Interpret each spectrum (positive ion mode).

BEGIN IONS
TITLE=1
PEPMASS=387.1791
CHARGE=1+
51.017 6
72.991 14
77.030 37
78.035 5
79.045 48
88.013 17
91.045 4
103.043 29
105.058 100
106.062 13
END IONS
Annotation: No confident match or formula. Retention 2.1 min.

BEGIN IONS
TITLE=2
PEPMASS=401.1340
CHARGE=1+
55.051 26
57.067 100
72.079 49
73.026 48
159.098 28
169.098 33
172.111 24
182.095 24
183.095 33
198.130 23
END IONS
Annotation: Not annotated. Retention 2.7 min.

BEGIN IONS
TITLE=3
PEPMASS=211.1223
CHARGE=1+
51.023 100 C4H3+
65.038 54 C5H5+
77.038 56 C6H5+
89.037 26 C7H5+
91.053 77 C7H7+
115.056 28
139.053 70 C11H7+ (C3H8N2 lost)
140.048 34 C10H6N+ (C4H9N lost)
166.062 35
167.071 26
END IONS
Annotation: Likely formula C14H14N2 ([M+H]+, ion C14H15N2+). Estimated probability 0.87. Retention 1.9 min.
Ranked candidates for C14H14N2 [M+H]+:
  7% N,N-diphenylaziridin-1-amine, c1ccc(N(c2ccccc2)N2CC2)cc1
  5% 2-ethenyl-1,1-diphenylhydrazine, C=CNN(c1ccccc1)c1ccccc1
  88% something else

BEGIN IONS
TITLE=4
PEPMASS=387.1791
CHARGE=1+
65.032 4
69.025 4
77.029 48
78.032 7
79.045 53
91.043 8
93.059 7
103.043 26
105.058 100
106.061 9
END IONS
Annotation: Unassigned. Retention 2.0 min.

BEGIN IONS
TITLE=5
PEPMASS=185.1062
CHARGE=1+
51.022 50 C4H3+
53.038 100 C4H5+
63.021 31
65.038 47 C5H5+
75.024 32
77.037 32 C6H5+
78.036 33
80.049 97 C5H6N+
89.036 33
140.049 49 C10H6N+ (C2H7N lost)
END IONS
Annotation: Likely formula C12H12N2 ([M+H]+, ion C12H13N2+). Estimated probability 0.96. Retention 1.9 min.

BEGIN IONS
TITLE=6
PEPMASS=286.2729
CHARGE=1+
55.055 51 C4H7+
56.050 62 C3H6N+
57.069 100 C4H9+
58.064 54 C3H8N+
70.066 70 C4H8N+
72.081 16 C4H10N+
80.056 18
86.061 18 C4H8NO+
90.032 16
105.070 28 C8H9+
END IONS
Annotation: Ion formula C17H36NO2+; adduct and structure open. Estimated probability 1.00. Retention 2.2 min.

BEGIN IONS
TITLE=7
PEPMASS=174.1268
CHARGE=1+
51.023 100 C4H3+
63.022 23 C5H3+
65.038 63 C5H5+
75.023 20
77.038 68 C6H5+ (C6H11N lost)
89.037 31 C7H5+ (C5H11N lost)
91.054 28 C7H7+ (C5H9N lost)
115.052 49 C9H7+ (C3H9N lost)
116.056 22
143.069 13
END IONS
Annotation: Ion formula C12H16N+; adduct and structure open. Estimated probability 1.00. Retention 2.5 min.

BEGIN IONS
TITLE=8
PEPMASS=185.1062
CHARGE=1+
51.022 78 C4H3+
53.039 100 C4H5+
65.037 27 C5H5+
66.047 46
77.040 20 C6H5+
80.049 41 C5H6N+
89.039 35 C7H5+ (C5H8N2 lost)
107.057 14
139.053 18 C11H7+ (CH6N2 lost)
141.052 18
END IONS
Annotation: Likely formula C12H12N2 ([M+H]+, ion C12H13N2+). Estimated probability 0.96. Retention 1.9 min.
Ranked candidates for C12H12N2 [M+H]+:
  20% N-Phenyl-1,4-benzenediamine, Nc1ccc(Nc2ccccc2)cc1
  4% 2-N-phenylbenzene-1,2-diamine, Nc1ccccc1Nc1ccccc1
  76% something else

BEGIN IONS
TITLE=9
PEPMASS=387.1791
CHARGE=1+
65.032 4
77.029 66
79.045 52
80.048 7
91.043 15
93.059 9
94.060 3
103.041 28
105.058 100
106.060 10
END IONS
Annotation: No annotation. Retention 2.0 min.

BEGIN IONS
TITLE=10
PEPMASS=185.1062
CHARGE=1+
53.038 31 C4H5+
54.033 32 C3H4N+
65.038 37 C5H5+
66.048 16
79.041 14
80.049 100 C5H6N+
81.055 22
89.035 24
113.036 17
139.057 32
END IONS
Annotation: Likely formula C12H12N2 ([M+H]+, ion C12H13N2+). Estimated probability 0.96. Retention 1.9 min.

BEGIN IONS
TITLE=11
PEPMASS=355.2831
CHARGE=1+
55.054 100 C4H7+
56.049 6
57.033 43 C3H5O+
57.069 60 C4H9+
67.055 28 C5H7+
69.032 11 C4H5O+
79.054 26 C6H7+
81.068 36 C6H9+
87.043 20 C4H7O2+
91.050 7
END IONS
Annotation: Ion formula C21H39O4+; adduct and structure open. Estimated probability 1.00. Retention 2.5 min.

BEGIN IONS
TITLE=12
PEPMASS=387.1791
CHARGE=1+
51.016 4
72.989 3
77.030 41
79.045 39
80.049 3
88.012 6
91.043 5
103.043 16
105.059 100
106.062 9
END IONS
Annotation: Unknown. Retention 2.1 min.

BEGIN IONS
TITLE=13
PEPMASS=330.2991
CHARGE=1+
53.037 33 C4H5+
55.052 48
57.069 75 C4H9+
58.064 34 C3H8N+
70.063 94 C4H8N+
71.066 28
87.043 100 C4H7O2+
102.091 27 C5H12NO+
104.052 25
300.166 24
END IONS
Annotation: Ion formula C19H40NO3+; adduct and structure open. Estimated probability 0.97. Retention 2.3 min.

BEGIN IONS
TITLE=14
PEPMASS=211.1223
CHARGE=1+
51.022 43 C4H3+
65.039 65 C5H5+
66.045 52
77.038 100 C6H5+
89.037 32 C7H5+
91.053 55 C7H7+
115.053 45 C9H7+ (C5H8N2 lost)
139.053 75 C11H7+ (C3H8N2 lost)
166.062 59
167.072 51
END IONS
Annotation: Likely formula C14H14N2 ([M+H]+, ion C14H15N2+). Estimated probability 0.88. Retention 1.9 min.
Ranked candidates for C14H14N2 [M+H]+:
  7% N,N-diphenylaziridin-1-amine, c1ccc(N(c2ccccc2)N2CC2)cc1
  5% 2-ethenyl-1,1-diphenylhydrazine, C=CNN(c1ccccc1)c1ccccc1
  88% something else

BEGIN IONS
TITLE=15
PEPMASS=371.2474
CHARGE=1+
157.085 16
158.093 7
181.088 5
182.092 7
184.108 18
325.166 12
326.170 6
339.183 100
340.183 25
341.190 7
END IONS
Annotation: Unknown. Retention 2.8 min.

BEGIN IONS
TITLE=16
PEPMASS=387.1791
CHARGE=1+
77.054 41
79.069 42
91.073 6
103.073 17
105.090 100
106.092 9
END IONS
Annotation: Unassigned. Retention 2.1 min.

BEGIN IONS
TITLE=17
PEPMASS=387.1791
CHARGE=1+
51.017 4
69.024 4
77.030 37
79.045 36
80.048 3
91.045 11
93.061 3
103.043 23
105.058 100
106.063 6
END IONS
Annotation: Unassigned. Retention 2.0 min.

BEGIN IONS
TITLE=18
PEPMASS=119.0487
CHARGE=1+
50.015 72
51.022 51 C4H3+ (C4H4O lost)
55.933 19
61.009 12
62.013 52
63.023 100 C5H3+ (C3H4O lost)
64.030 9
66.043 4
END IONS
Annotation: Likely formula C8H6O ([M+H]+, ion C8H7O+). Estimated probability 0.91. Retention 2.3 min.

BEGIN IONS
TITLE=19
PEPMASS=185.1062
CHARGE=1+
51.024 39 C4H3+
53.036 30
63.023 33 C5H3+
65.038 33 C5H5+
66.046 41
67.041 19
74.012 19
80.049 100 C5H6N+
107.058 24
139.053 30 C11H7+ (CH6N2 lost)
END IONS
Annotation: Likely formula C12H12N2 ([M+H]+, ion C12H13N2+). Estimated probability 0.97. Retention 1.9 min.

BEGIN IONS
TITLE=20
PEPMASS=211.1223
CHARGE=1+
51.023 100 C4H3+
65.038 82 C5H5+
77.038 85 C6H5+
91.053 65 C7H7+
113.042 32
115.052 30
139.053 74 C11H7+ (C3H8N2 lost)
140.046 46
166.064 52 C12H8N+ (C2H7N lost)
167.071 41
END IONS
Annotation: Likely formula C14H14N2 ([M+H]+, ion C14H15N2+). Estimated probability 0.87. Retention 1.9 min.
Ranked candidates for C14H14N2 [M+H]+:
  7% N,N-diphenylaziridin-1-amine, c1ccc(N(c2ccccc2)N2CC2)cc1
  5% 2-ethenyl-1,1-diphenylhydrazine, C=CNN(c1ccccc1)c1ccccc1
  88% something else

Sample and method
Species: Antarctic bacteria
Acquired on: Agilent QTOF
Study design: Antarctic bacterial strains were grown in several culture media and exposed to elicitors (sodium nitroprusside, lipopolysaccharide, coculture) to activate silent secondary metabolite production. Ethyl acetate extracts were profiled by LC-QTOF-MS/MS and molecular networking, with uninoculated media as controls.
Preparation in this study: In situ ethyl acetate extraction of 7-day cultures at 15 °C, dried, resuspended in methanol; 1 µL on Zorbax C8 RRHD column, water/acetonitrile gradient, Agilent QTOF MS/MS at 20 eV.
Medium: IMA
Data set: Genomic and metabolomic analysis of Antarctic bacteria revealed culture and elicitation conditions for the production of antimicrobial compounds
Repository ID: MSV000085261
